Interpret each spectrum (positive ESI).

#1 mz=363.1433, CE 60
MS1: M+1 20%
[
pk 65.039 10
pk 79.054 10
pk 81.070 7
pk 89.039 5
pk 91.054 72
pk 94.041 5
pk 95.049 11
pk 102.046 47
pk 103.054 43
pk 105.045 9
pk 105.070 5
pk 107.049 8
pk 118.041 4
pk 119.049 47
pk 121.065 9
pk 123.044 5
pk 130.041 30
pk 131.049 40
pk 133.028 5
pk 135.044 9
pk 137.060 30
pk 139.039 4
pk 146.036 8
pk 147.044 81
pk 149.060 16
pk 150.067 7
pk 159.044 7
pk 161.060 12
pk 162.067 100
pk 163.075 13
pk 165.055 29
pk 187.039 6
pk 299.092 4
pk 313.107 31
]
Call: The ion is C19H23O7+. Confidence 0.98. Eluted at 255 s.
Peaks:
m/z 313.107 C18H17O5+ (CH6O2 lost)
m/z 299.092 C17H15O5+ (C2H8O2 lost)
m/z 187.039 C11H7O3+
m/z 165.055 C9H9O3+
m/z 163.075 C10H11O2+
m/z 162.067 C10H10O2+•
m/z 161.060 C10H9O2+
m/z 159.044 C10H7O2+
m/z 149.060 C9H9O2+
m/z 147.044 C9H7O2+
m/z 139.039 C7H7O3+
m/z 137.060 C8H9O2+
m/z 135.044 C8H7O2+
m/z 133.028 C8H5O2+
m/z 131.049 C9H7O+
m/z 130.041 C9H6O+•
m/z 123.044 C7H7O2+
m/z 121.065 C8H9O+
m/z 119.049 C8H7O+
m/z 107.049 C7H7O+
m/z 105.070 C8H9+
m/z 103.054 C8H7+
m/z 102.046 C8H6+•
m/z 95.049 C6H7O+
m/z 91.054 C7H7+
m/z 89.039 C7H5+
m/z 81.070 C6H9+
m/z 79.054 C6H7+
m/z 65.039 C5H5+

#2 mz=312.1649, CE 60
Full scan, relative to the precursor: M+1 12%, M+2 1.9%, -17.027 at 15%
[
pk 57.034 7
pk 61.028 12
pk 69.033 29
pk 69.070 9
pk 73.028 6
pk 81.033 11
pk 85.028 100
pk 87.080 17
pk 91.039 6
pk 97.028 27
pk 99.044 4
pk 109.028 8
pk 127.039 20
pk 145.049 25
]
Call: C12H26NO8+; most likely C12H22O8 as [M+NH4]+. No structure assigned. Confidence 0.96. Eluted at 250 s.
Peaks:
m/z 145.049 C6H9O4+
m/z 127.039 C6H7O3+
m/z 109.028 C6H5O2+
m/z 99.044 C5H7O2+
m/z 97.028 C5H5O2+
m/z 91.039 C3H7O3+
m/z 87.080 C5H11O+
m/z 85.028 C4H5O2+
m/z 81.033 C5H5O+
m/z 73.028 C3H5O2+
m/z 69.070 C5H9+
m/z 69.033 C4H5O+
m/z 61.028 C2H5O2+
m/z 57.034 C3H5O+

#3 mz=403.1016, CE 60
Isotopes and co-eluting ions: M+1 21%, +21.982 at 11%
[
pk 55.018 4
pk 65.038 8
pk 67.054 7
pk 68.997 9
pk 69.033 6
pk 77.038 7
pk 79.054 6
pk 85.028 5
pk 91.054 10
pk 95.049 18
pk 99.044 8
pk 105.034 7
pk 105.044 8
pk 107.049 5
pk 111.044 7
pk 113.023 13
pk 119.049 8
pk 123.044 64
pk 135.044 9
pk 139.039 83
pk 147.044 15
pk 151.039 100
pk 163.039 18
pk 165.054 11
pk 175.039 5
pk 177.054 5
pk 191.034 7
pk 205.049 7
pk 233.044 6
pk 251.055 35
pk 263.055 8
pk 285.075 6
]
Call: C20H19O9+; most likely C20H18O9 as [M+H]+. No structure assigned. Confidence 0.93. Eluted at 253 s.
Peaks:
m/z 285.075 C16H13O5+
m/z 263.055 C13H11O6+
m/z 251.055 C12H11O6+
m/z 233.044 C12H9O5+
m/z 205.049 C11H9O4+
m/z 191.034 C10H7O4+
m/z 177.054 C10H9O3+
m/z 175.039 C10H7O3+
m/z 165.054 C9H9O3+
m/z 163.039 C9H7O3+
m/z 151.039 C8H7O3+
m/z 147.044 C9H7O2+
m/z 139.039 C7H7O3+
m/z 135.044 C8H7O2+
m/z 123.044 C7H7O2+
m/z 119.049 C8H7O+
m/z 113.023 C5H5O3+
m/z 111.044 C6H7O2+
m/z 107.049 C7H7O+
m/z 105.034 C7H5O+
m/z 99.044 C5H7O2+
m/z 95.049 C6H7O+
m/z 91.054 C7H7+
m/z 85.028 C4H5O2+
m/z 79.054 C6H7+
m/z 77.038 C6H5+
m/z 69.033 C4H5O+
m/z 68.997 C3HO2+
m/z 67.054 C5H7+
m/z 65.038 C5H5+
m/z 55.018 C3H3O+
Candidates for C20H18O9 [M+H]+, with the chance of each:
O=C1COC(Cc2c(O)cc(O)c3c2OC(c2ccc(O)c(O)c2)C(O)C3)=C1O: 0.14
O=C1COC(Cc2c(O)cc3c(c2O)CC(O)C(c2ccc(O)c(O)c2)O3)=C1O: 0.10
other: 0.76

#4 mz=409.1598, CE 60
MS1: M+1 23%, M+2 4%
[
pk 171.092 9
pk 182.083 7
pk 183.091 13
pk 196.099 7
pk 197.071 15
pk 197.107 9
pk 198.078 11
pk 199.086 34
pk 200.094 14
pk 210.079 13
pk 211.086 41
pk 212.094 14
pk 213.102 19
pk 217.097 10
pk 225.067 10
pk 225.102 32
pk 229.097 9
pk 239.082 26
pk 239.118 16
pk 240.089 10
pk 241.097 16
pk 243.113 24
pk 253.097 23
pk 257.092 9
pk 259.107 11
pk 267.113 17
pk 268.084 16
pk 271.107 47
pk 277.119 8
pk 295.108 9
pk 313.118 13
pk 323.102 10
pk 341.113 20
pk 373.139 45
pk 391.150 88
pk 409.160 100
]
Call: C19H25N2O8+; most likely C19H24N2O8 as [M+H]+. No structure assigned. Confidence 0.78. Eluted at 252 s.
Peaks:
m/z 409.160 precursor
m/z 391.150 C19H23N2O7+ (H2O lost)
m/z 373.139 C19H21N2O6+ (2 H2O lost)
m/z 341.113 C18H17N2O5+ (CH8O3 lost)
m/z 323.102 C18H15N2O4+ (CH10O4 lost)
m/z 313.118 C17H17N2O4+ (C2H8O4 lost)
m/z 295.108 C17H15N2O3+
m/z 271.107 C15H15N2O3+
m/z 267.113 C16H15N2O2+
m/z 259.107 C14H15N2O3+
m/z 257.092 C14H13N2O3+
m/z 243.113 C14H15N2O2+
m/z 241.097 C14H13N2O2+
m/z 240.089 C14H12N2O2+•
m/z 239.118 C15H15N2O+
m/z 229.097 C13H13N2O2+
m/z 225.102 C14H13N2O+
m/z 217.097 C12H13N2O2+
m/z 213.102 C13H13N2O+
m/z 212.094 C13H12N2O+•
m/z 211.086 C13H11N2O+
m/z 210.079 C13H10N2O+•
m/z 200.094 C12H12N2O+•
m/z 199.086 C12H11N2O+
m/z 198.078 C12H10N2O+•
m/z 197.107 C13H13N2+
m/z 197.071 C12H9N2O+
m/z 183.091 C12H11N2+
m/z 171.092 C11H11N2+

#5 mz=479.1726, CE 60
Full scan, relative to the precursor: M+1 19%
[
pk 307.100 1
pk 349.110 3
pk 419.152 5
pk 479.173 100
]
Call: C18H32NaO13+; most likely C18H32O13 as [M+Na]+. No structure assigned. Confidence 0.97. Eluted at 259 s.
Peaks:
m/z 479.173 precursor
m/z 419.152 C16H28NaO11+ (C2H4O2 lost)
m/z 349.110 C12H22NaO10+
m/z 307.100 C10H20NaO9+

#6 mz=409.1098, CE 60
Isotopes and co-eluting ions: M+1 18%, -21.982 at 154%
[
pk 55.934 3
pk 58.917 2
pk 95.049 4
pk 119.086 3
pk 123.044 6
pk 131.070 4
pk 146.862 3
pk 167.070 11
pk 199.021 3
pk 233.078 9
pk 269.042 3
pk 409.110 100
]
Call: Best ion formula, uncertain: C17H22NaO10+. Confidence 0.78. Eluted at 257 s.
Peaks:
m/z 409.110 precursor
m/z 233.078 C11H14NaO4+
m/z 199.021 C6H8NaO6+
m/z 167.070 C9H11O3+
m/z 131.070 C6H11O3+
m/z 123.044 C7H7O2+
m/z 119.086 C9H11+
m/z 95.049 C6H7O+

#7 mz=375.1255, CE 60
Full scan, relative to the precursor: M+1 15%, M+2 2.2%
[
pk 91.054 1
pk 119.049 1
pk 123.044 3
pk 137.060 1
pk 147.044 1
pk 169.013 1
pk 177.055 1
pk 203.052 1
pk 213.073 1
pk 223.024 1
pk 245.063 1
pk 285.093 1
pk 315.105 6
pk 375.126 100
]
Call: C14H24NaO10+; most likely C14H24O10 as [M+Na]+. No structure assigned. Confidence 0.91. Eluted at 257 s.
Peaks:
m/z 375.126 precursor
m/z 315.105 C12H20NaO8+ (C2H4O2 lost)
m/z 285.093 C11H18NaO7+ (C3H6O3 lost)
m/z 245.063 C8H14NaO7+
m/z 213.073 C8H14NaO5+
m/z 203.052 C6H12NaO6+
m/z 177.055 C10H9O3+
m/z 169.013 C7H5O5+
m/z 147.044 C9H7O2+
m/z 137.060 C8H9O2+
m/z 123.044 C7H7O2+
m/z 119.049 C8H7O+
m/z 91.054 C7H7+

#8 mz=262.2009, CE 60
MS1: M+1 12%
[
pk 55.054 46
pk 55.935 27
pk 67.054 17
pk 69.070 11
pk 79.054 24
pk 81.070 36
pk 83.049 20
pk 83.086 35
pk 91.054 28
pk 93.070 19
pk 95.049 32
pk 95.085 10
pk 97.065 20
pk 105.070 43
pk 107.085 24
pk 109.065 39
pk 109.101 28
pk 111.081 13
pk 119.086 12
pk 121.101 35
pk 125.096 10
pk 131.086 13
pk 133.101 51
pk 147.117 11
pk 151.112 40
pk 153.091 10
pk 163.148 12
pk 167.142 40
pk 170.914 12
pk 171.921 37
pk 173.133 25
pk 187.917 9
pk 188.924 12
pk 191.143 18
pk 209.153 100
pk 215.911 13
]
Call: C13H28NO4+; most likely C13H24O4 as [M+NH4]+. No structure assigned. Confidence 0.98. Eluted at 256 s.
Peaks:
m/z 209.153 C13H21O2+ (2 H2O + NH3 lost)
m/z 191.143 C13H19O+ (H9NO3 lost)
m/z 173.133 C13H17+ (H11NO4 lost)
m/z 167.142 C11H19O+ (C2H9NO3 lost)
m/z 163.148 C12H19+ (CH9NO4 lost)
m/z 151.112 C10H15O+
m/z 147.117 C11H15+
m/z 133.101 C10H13+
m/z 131.086 C10H11+
m/z 125.096 C8H13O+
m/z 121.101 C9H13+
m/z 119.086 C9H11+
m/z 111.081 C7H11O+
m/z 109.101 C8H13+
m/z 109.065 C7H9O+
m/z 107.085 C8H11+
m/z 105.070 C8H9+
m/z 97.065 C6H9O+
m/z 95.085 C7H11+
m/z 95.049 C6H7O+
m/z 93.070 C7H9+
m/z 91.054 C7H7+
m/z 83.086 C6H11+
m/z 83.049 C5H7O+
m/z 81.070 C6H9+
m/z 79.054 C6H7+
m/z 69.070 C5H9+
m/z 67.054 C5H7+
m/z 55.054 C4H7+

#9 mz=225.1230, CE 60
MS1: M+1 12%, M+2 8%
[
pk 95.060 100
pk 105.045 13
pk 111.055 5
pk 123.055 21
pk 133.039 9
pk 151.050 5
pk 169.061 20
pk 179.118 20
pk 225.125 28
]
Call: C11H17N2O3+; most likely C11H16N2O3 as [M+H]+. No structure assigned. Confidence 0.84. Eluted at 247 s.
Peaks:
m/z 225.125 precursor
m/z 179.118 C10H15N2O+ (CH2O2 lost)
m/z 169.061 C7H9N2O3+ (C4H8 lost)
m/z 151.050 C7H7N2O2+ (C4H10O lost)
m/z 123.055 C6H7N2O+
m/z 111.055 C5H7N2O+
m/z 105.045 C6H5N2+
m/z 95.060 C5H7N2+

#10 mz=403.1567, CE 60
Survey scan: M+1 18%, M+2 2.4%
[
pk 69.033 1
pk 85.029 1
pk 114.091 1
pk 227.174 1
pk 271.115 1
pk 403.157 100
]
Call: C16H28NaO10+; most likely C16H28O10 as [M+Na]+. No structure assigned. Another ion of the same compound would help confirm this. Confidence 0.92. Eluted at 260 s.
Peaks:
m/z 403.157 precursor
m/z 271.115 C11H20NaO6+
m/z 85.029 C4H5O2+
m/z 69.033 C4H5O+

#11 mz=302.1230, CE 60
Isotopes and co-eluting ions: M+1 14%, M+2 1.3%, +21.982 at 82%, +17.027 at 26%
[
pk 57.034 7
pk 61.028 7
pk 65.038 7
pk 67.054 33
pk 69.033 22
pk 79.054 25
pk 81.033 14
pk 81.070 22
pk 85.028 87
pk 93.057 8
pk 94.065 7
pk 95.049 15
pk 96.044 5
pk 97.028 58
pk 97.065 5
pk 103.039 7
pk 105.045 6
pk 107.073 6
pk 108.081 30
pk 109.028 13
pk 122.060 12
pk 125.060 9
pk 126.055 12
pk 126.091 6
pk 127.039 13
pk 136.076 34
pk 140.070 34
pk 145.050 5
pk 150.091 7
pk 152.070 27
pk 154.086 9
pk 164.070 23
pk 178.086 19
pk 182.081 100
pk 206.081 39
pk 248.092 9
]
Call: The ion is C13H20NO7+. Confidence 0.99. Eluted at 247 s.
Peaks:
m/z 248.092 C13H14NO4+ (3 H2O lost)
m/z 206.081 C11H12NO3+ (C2H8O4 lost)
m/z 182.081 C9H12NO3+
m/z 178.086 C10H12NO2+
m/z 164.070 C9H10NO2+
m/z 154.086 C8H12NO2+
m/z 152.070 C8H10NO2+
m/z 150.091 C9H12NO+
m/z 145.050 C6H9O4+
m/z 140.070 C7H10NO2+
m/z 136.076 C8H10NO+
m/z 127.039 C6H7O3+
m/z 126.091 C7H12NO+
m/z 126.055 C6H8NO2+
m/z 125.060 C7H9O2+
m/z 122.060 C7H8NO+
m/z 109.028 C6H5O2+
m/z 108.081 C7H10N+
m/z 103.039 C4H7O3+
m/z 97.065 C6H9O+
m/z 97.028 C5H5O2+
m/z 96.044 C5H6NO+
m/z 95.049 C6H7O+
m/z 94.065 C6H8N+
m/z 85.028 C4H5O2+
m/z 81.070 C6H9+
m/z 81.033 C5H5O+
m/z 79.054 C6H7+
m/z 69.033 C4H5O+
m/z 67.054 C5H7+
m/z 65.038 C5H5+
m/z 61.028 C2H5O2+
m/z 57.034 C3H5O+

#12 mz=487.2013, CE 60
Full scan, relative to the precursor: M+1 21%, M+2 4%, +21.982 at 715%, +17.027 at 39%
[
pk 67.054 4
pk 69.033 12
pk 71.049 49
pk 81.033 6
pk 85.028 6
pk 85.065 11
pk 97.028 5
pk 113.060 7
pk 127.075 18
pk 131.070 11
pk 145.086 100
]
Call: C19H35O14+; most likely C19H34O14 as [M+H]+. No structure assigned. Confidence 0.86. Eluted at 254 s.
Peaks:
m/z 145.086 C7H13O3+
m/z 131.070 C6H11O3+
m/z 127.075 C7H11O2+
m/z 113.060 C6H9O2+
m/z 97.028 C5H5O2+
m/z 85.065 C5H9O+
m/z 85.028 C4H5O2+
m/z 81.033 C5H5O+
m/z 71.049 C4H7O+
m/z 69.033 C4H5O+
m/z 67.054 C5H7+

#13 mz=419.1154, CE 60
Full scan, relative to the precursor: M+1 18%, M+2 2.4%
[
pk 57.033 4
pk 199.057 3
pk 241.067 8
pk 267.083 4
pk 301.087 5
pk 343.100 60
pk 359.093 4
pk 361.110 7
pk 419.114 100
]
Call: The ion is C15H24NaO12+. Confidence 0.93. Eluted at 252 s.
Peaks:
m/z 419.114 precursor
m/z 361.110 C13H22NaO10+ (C2H2O2 lost)
m/z 343.100 C13H20NaO9+ (C2H4O3 lost)
m/z 267.083 C11H16NaO6+
m/z 241.067 C9H14NaO6+
m/z 199.057 C7H12NaO5+
m/z 57.033 C3H5O+

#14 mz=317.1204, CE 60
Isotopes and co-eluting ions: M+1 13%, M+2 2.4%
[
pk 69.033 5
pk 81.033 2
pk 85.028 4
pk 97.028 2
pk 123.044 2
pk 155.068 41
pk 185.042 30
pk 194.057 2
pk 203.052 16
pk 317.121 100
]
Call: C12H22NaO8+; most likely C12H22O8 as [M+Na]+. No structure assigned. Confidence 0.97. Eluted at 249 s.
Peaks:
m/z 317.121 precursor
m/z 203.052 C6H12NaO6+
m/z 185.042 C6H10NaO5+
m/z 155.068 C6H12NaO3+
m/z 123.044 C7H7O2+
m/z 97.028 C5H5O2+
m/z 85.028 C4H5O2+
m/z 81.033 C5H5O+
m/z 69.033 C4H5O+

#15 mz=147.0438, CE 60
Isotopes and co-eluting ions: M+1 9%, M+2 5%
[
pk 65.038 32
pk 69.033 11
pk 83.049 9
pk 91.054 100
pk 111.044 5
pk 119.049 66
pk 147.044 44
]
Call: The ion is C9H7O2+. May be an in-source fragment. Confidence 1.00. Eluted at 251 s.
Peaks:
m/z 147.044 precursor
m/z 119.049 C8H7O+ (CO lost)
m/z 91.054 C7H7+ (C2O2 lost)
m/z 65.038 C5H5+ (C4H2O2 lost)

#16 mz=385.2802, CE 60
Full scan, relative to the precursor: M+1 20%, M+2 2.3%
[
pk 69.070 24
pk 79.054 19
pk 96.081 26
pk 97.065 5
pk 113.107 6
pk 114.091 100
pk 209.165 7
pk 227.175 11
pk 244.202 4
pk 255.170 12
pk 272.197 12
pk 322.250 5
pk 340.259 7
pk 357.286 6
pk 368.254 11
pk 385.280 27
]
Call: C19H37N4O4+; most likely C19H36N4O4 as [M+H]+. No structure assigned. Confidence 0.92. Eluted at 252 s.
Peaks:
m/z 385.280 precursor
m/z 368.254 C19H34N3O4+ (NH3 lost)
m/z 357.286 C18H37N4O3+ (CO lost)
m/z 340.259 C18H34N3O3+ (CH3NO lost)
m/z 272.197 C13H26N3O3+
m/z 255.170 C13H23N2O3+
m/z 244.202 C12H26N3O2+
m/z 227.175 C12H23N2O2+
m/z 209.165 C12H21N2O+
m/z 114.091 C6H12NO+
m/z 113.107 C6H13N2+
m/z 97.065 C6H9O+
m/z 96.081 C6H10N+
m/z 79.054 C6H7+
m/z 69.070 C5H9+

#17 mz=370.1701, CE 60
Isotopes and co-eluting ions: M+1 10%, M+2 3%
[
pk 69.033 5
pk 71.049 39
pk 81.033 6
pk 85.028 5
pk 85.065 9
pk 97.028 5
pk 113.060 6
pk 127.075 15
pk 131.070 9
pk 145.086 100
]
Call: C14H28NO10+; most likely C14H24O10 as [M+NH4]+. No structure assigned. Confidence 0.99. Eluted at 258 s.
Peaks:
m/z 145.086 C7H13O3+
m/z 131.070 C6H11O3+
m/z 127.075 C7H11O2+
m/z 113.060 C6H9O2+
m/z 97.028 C5H5O2+
m/z 85.065 C5H9O+
m/z 85.028 C4H5O2+
m/z 81.033 C5H5O+
m/z 71.049 C4H7O+
m/z 69.033 C4H5O+

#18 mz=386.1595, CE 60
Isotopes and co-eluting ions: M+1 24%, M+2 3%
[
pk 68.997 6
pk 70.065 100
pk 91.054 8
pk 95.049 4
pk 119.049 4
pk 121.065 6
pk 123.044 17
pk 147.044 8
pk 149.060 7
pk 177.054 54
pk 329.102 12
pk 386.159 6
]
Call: The ion is C21H24NO6+. Another ion of the same compound would help confirm this. Confidence 0.93. Eluted at 249 s.
Peaks:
m/z 386.159 precursor
m/z 329.102 C18H17O6+ (C3H7N lost)
m/z 177.054 C10H9O3+
m/z 149.060 C9H9O2+
m/z 147.044 C9H7O2+
m/z 123.044 C7H7O2+
m/z 121.065 C8H9O+
m/z 119.049 C8H7O+
m/z 95.049 C6H7O+
m/z 91.054 C7H7+
m/z 70.065 C4H8N+
m/z 68.997 C3HO2+

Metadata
Acquired on: Thermo Q Exactive Orbitrap
Study design: Holm oak seedlings from two populations were either kept well watered and uninoculated or exposed to combined stress (Phytophthora cinnamomi inoculation plus withheld water). Leaf metabolomes were compared on day 12 to find pathways tied to pathogen and drought response.
Run type: pooled QC
Method: positive mode
This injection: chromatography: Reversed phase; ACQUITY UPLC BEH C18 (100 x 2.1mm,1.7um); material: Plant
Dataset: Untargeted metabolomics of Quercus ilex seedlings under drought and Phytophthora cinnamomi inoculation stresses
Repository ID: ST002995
